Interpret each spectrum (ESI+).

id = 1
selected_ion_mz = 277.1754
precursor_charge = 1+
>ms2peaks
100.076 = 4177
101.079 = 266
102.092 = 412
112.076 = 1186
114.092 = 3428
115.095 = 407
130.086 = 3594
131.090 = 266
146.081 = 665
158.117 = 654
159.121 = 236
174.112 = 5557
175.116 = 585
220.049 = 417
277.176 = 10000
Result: Assigned ions: 174.112 C8H16NO3+, 100.076 C5H10NO+. Likely formula C12H24N2O5 ([M+H]+, ion C12H25N2O5+). Likely class: Oxazinanes. Estimated probability 0.90. Eluted at 0.4 min.
Structure candidates for C12H24N2O5 [M+H]+, most likely first: [O-][N+]1(CCOCC[N+]2([O-])CCOCC2)CCOCC1 (in silico): 15% | 4-[2-(2-morpholin-4-yloxyethoxy)ethoxy]morpholine, C(CON1CCOCC1)OCCON1CCOCC1: 4% | other: 81%

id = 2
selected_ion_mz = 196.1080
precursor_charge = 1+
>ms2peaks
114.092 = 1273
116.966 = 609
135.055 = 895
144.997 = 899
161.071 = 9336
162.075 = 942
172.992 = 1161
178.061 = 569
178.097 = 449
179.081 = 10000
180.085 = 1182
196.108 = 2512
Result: Main product ions: 179.081 C9H11N2O2+, 161.071 C9H9N2O+, 114.092 C6H12NO+. Likely formula C9H13N3O2 ([M+H]+, ion C9H14N3O2+). Estimated probability 0.96. Eluted at 0.5 min.

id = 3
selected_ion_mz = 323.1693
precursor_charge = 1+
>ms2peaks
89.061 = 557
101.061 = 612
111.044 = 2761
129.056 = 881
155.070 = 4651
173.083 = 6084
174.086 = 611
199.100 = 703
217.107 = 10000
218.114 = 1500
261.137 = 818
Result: Assigned ions: 217.107 C10H17O5+, 129.056 C6H9O3+, 111.044 C6H7O2+. Composition C14H27O8+; not identified further. Likely class: Fatty Acyls. Estimated probability 0.98. Eluted at 0.2 min.

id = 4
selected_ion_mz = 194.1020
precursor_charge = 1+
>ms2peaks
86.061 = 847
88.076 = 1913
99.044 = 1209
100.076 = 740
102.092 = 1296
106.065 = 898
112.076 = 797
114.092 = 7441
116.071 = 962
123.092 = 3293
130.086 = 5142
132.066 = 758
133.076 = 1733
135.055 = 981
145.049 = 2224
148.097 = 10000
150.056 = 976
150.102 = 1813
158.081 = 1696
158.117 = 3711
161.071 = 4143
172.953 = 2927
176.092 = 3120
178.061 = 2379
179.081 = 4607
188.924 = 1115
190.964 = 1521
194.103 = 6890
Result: Fragments: 148.097 C6H14NO3+, 130.086 C6H12NO2+, 114.092 C6H12NO+. Composition C7H16NO5+; not identified further. Likely class: Carboxylic acids and derivatives. Estimated probability 0.96. Eluted at 0.4 min.

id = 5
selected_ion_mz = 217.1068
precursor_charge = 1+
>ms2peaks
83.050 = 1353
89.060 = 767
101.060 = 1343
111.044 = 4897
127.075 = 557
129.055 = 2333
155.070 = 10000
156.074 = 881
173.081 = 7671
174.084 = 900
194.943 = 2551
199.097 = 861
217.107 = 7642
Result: Peaks explained: 199.097 C10H15O4+, 129.055 C6H9O3+, 111.044 C6H7O2+, 101.060 C5H9O2+, 89.060 C4H9O2+, 83.050 C5H7O+. Composition C10H17O5+; not identified further. Estimated probability 0.99. Eluted at 0.2 min.

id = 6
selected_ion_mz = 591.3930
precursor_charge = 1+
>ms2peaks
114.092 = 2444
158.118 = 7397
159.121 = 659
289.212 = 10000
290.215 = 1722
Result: No annotation. Eluted at 0.3 min.

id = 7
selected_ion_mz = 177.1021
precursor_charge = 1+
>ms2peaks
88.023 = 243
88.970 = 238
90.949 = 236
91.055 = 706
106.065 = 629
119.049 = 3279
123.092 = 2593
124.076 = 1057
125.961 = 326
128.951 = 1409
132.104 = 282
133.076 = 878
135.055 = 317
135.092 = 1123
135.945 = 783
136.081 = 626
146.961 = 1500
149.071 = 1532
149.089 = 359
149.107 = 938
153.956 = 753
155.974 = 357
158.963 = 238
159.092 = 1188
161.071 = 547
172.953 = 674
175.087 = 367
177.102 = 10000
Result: Assigned ions: 123.092 C7H11N2+, 119.049 C8H7O+. Likely formula C10H12N2O ([M+H]+, ion C10H13N2O+). Estimated probability 0.90. Eluted at 0.9 min.
Structure candidates for C10H12N2O [M+H]+, most likely first: N-(3-amino-4-methylphenyl)prop-2-enamide, C=CC(=O)Nc1ccc(C)c(N)c1: 17% | other: 83%

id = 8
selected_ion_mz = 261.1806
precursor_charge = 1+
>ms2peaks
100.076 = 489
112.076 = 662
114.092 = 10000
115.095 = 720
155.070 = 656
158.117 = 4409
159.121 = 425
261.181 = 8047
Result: Assigned ions: 158.117 C8H16NO2+, 114.092 C6H12NO+, 112.076 C6H10NO+, 100.076 C5H10NO+. Likely formula C12H24N2O4 ([M+H]+, ion C12H25N2O4+). Estimated probability 0.97. Eluted at 0.7 min.
Structure candidates for C12H24N2O4 [M+H]+, most likely first: [O-][N+]1(CCOCCN2CCOCC2)CCOCC1 (in silico): 12% | other: 88%

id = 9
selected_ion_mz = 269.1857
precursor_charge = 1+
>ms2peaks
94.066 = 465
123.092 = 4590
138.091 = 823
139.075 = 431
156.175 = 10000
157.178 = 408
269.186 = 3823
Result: Fragment formulas: 156.175 C10H22N+, 138.091 C8H12NO+, 123.092 C7H11N2+, 94.066 C6H8N+. Composition C14H25N2O3+; not identified further. Estimated probability 0.96. Eluted at 0.7 min.

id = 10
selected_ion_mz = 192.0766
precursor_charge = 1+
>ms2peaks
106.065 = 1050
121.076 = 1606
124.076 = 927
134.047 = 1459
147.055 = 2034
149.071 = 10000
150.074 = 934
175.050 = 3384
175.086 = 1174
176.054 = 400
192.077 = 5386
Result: Peaks explained: 175.050 C9H7N2O2+, 149.071 C8H9N2O+, 147.055 C8H7N2O+, 121.076 C7H9N2+. Composition C9H10N3O2+; not identified further. Estimated probability 1.00. Eluted at 0.7 min.

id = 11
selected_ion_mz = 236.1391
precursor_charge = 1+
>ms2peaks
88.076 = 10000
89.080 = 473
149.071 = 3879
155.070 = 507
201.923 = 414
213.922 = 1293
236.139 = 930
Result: Fragments: 149.071 C8H9N2O+, 88.076 C4H10NO+. Likely formula C12H17N3O2 ([M+H]+, ion C12H18N3O2+). Estimated probability 0.96. Eluted at 0.9 min.
Structure candidates for C12H17N3O2 [M+H]+, most likely first: N-(3-amino-4-methylphenyl)morpholine-4-carboxamide, Cc1ccc(NC(=O)N2CCOCC2)cc1N: 23% | N-(5-amino-2-methylphenyl)morpholine-4-carboxamide, Cc1ccc(N)cc1NC(=O)N1CCOCC1: 5% | other: 72%

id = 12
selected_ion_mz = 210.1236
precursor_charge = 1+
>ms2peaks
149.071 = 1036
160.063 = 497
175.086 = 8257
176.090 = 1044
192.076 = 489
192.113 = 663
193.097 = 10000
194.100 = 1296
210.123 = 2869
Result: Peaks explained: 193.097 C10H13N2O2+, 175.086 C10H11N2O+, 149.071 C8H9N2O+. Likely formula C10H15N3O2 ([M+H]+, ion C10H16N3O2+). Likely class: Benzene and substituted derivatives. Estimated probability 0.99. Eluted at 0.6 min.

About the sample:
Organism: Homo sapiens
Mass spectrometer: Q Exactive
Study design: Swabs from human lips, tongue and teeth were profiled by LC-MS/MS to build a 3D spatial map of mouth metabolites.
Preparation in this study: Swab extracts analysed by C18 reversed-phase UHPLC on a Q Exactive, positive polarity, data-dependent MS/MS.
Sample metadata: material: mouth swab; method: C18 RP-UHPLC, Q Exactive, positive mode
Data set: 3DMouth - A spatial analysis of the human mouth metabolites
Keywords: Human, Swab, Mouth, Teeth
Repository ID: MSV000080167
